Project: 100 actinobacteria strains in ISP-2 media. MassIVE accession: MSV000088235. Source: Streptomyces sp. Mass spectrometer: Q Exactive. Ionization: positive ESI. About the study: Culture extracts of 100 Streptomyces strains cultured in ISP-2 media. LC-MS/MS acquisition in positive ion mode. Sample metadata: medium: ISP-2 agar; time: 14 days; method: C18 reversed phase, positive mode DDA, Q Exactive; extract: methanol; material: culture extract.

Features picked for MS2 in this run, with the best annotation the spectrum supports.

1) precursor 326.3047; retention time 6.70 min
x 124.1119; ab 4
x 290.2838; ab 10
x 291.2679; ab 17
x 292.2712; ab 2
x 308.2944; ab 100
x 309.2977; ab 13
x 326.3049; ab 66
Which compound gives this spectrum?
Likely formula C20H39NO2 ([M+H]+, ion C20H40NO2+). Estimated probability 0.93.
Fragment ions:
m/z 124.1119 C8H14N+
m/z 290.2838 C20H36N+ (loss of 2 H2O)
m/z 291.2679 C20H35O+ (loss of H2O + NH3)
m/z 308.2944 C20H38NO+ (loss of H2O)
m/z 326.3049 precursor
Structure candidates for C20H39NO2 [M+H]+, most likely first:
7% 2-amino-1-hydroxyicos-11-en-3-one, CCCCCCCCC=CCCCCCCCC(=O)C(N)CO
3% CCCCCCCCCCCC1CC(O)CC2(CCCCN2)O1 (in silico)
90% none of these

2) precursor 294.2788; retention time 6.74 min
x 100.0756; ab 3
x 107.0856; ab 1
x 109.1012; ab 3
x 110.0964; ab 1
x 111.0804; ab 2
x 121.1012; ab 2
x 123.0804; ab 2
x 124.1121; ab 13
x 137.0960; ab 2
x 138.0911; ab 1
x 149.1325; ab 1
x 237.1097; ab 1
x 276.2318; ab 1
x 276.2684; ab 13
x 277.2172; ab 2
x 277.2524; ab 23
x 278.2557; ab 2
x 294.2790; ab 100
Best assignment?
The ion is C19H36NO+. Estimated probability 0.99.
Fragment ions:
m/z 100.0756 C5H10NO+ (loss of C14H26)
m/z 107.0856 C8H11+ (loss of C11H25NO)
m/z 109.1012 C8H13+ (loss of C11H23NO)
m/z 110.0964 C7H12N+ (loss of C12H24O)
m/z 111.0804 C7H11O+ (loss of C12H25N)
m/z 121.1012 C9H13+ (loss of C10H23NO)
m/z 123.0804 C8H11O+ (loss of C11H25N)
m/z 124.1121 C8H14N+ (loss of C11H22O)
m/z 137.0960 C9H13O+ (loss of C10H23N)
m/z 138.0911 C8H12NO+ (loss of C11H24)
m/z 149.1325 C11H17+ (loss of C8H19NO)
m/z 276.2684 C19H34N+ (loss of H2O)
m/z 277.2524 C19H33O+ (loss of NH3)
m/z 294.2790 precursor

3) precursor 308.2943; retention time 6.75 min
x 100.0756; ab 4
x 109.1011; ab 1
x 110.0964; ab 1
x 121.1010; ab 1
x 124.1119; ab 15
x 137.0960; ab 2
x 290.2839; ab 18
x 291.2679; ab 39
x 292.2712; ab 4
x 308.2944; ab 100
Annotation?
The ion is C20H38NO+. Estimated probability 1.00.
Fragment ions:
m/z 100.0756 C5H10NO+
m/z 124.1119 C8H14N+ (loss of C12H24O)
m/z 290.2839 C20H36N+ (loss of H2O)
m/z 291.2679 C20H35O+ (loss of NH3)
m/z 308.2944 precursor

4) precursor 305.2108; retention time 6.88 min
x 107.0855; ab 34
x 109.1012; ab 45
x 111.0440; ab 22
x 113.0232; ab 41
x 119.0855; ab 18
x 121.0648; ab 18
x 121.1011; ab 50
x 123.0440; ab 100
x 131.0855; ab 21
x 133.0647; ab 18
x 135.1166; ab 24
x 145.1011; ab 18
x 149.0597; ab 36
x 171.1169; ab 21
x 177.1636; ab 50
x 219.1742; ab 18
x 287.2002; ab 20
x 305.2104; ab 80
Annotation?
The ion is C19H29O3+. Estimated probability 1.00.
Fragment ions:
m/z 107.0855 C8H11+ (loss of C11H18O3)
m/z 109.1012 C8H13+ (loss of C11H16O3)
m/z 111.0440 C6H7O2+ (loss of C13H22O)
m/z 113.0232 C5H5O3+ (loss of C14H24)
m/z 119.0855 C9H11+ (loss of C10H18O3)
m/z 121.0648 C8H9O+ (loss of C11H20O2)
m/z 121.1011 C9H13+ (loss of C10H16O3)
m/z 123.0440 C7H7O2+ (loss of C12H22O)
m/z 131.0855 C10H11+ (loss of C9H18O3)
m/z 133.0647 C9H9O+ (loss of C10H20O2)
m/z 135.1166 C10H15+ (loss of C9H14O3)
m/z 145.1011 C11H13+ (loss of C8H16O3)
m/z 149.0597 C9H9O2+ (loss of C10H20O)
m/z 171.1169 C13H15+ (loss of C6H14O3)
m/z 177.1636 C13H21+ (loss of C6H8O3)
m/z 219.1742 C15H23O+ (loss of C4H6O2)
m/z 287.2002 C19H27O2+ (loss of H2O)
m/z 305.2104 precursor

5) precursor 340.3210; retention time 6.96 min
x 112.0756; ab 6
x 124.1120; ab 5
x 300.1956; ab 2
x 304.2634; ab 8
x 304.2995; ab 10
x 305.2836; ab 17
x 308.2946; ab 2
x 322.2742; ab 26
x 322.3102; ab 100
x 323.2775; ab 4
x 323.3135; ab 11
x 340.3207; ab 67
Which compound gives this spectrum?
Likely formula C21H41NO2 ([M+H]+, ion C21H42NO2+). Estimated probability 0.85.
Fragment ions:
m/z 112.0756 C6H10NO+
m/z 124.1120 C8H14N+
m/z 304.2995 C21H38N+ (loss of 2 H2O)
m/z 305.2836 C21H37O+ (loss of H2O + NH3)
m/z 322.3102 C21H40NO+ (loss of H2O)
m/z 340.3207 precursor
Structure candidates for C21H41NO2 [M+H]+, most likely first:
10% CCCCCCCCCCCCC1CC(O)CC2(CCCCN2)O1 (in silico)
90% none of these

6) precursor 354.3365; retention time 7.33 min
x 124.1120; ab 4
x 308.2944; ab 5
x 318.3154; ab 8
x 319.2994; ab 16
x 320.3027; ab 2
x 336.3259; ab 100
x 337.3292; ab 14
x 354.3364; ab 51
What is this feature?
Likely formula C22H43NO2 ([M+H]+, ion C22H44NO2+). Estimated probability 0.91.
Fragment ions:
m/z 308.2944 C20H38NO+ (loss of C2H6O)
m/z 318.3154 C22H40N+ (loss of 2 H2O)
m/z 319.2994 C22H39O+ (loss of H2O + NH3)
m/z 336.3259 C22H42NO+ (loss of H2O)
m/z 354.3364 precursor
Structure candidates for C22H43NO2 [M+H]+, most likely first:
10% 4-[[(Z)-octadec-9-enyl]amino]butanoic acid, CCCCCCCCC=CCCCCCCCCNCCCC(=O)O
90% none of these

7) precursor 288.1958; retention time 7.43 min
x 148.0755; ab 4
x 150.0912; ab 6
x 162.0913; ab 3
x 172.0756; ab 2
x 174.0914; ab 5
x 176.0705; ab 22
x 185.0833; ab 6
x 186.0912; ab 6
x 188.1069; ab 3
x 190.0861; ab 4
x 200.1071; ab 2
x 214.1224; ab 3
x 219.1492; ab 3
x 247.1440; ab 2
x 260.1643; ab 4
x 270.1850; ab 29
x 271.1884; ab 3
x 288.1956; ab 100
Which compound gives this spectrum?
The ion is C18H26NO2+. Estimated probability 0.99.
Fragment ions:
m/z 148.0755 C9H10NO+ (loss of C9H16O)
m/z 150.0912 C9H12NO+ (loss of C9H14O)
m/z 162.0913 C10H12NO+ (loss of C8H14O)
m/z 172.0756 C11H10NO+ (loss of C7H16O)
m/z 174.0914 C11H12NO+ (loss of C7H14O)
m/z 176.0705 C10H10NO2+ (loss of C8H16)
m/z 185.0833 C12H11NO+•
m/z 186.0912 C12H12NO+ (loss of C6H14O)
m/z 188.1069 C12H14NO+ (loss of C6H12O)
m/z 190.0861 C11H12NO2+ (loss of C7H14)
m/z 200.1071 C13H14NO+ (loss of C5H12O)
m/z 214.1224 C14H16NO+ (loss of C4H10O)
m/z 260.1643 C16H22NO2+ (loss of C2H4)
m/z 270.1850 C18H24NO+ (loss of H2O)
m/z 288.1956 precursor

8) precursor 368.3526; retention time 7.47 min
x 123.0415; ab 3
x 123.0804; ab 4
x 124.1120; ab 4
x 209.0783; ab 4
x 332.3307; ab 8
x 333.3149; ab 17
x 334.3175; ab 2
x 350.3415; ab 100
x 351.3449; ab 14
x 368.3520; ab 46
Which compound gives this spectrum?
Likely formula C23H45NO2 ([M+H]+, ion C23H46NO2+). Estimated probability 0.80.
Fragment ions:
m/z 332.3307 C23H42N+ (loss of 2 H2O)
m/z 333.3149 C23H41O+ (loss of H2O + NH3)
m/z 350.3415 C23H44NO+ (loss of H2O)
m/z 368.3520 precursor
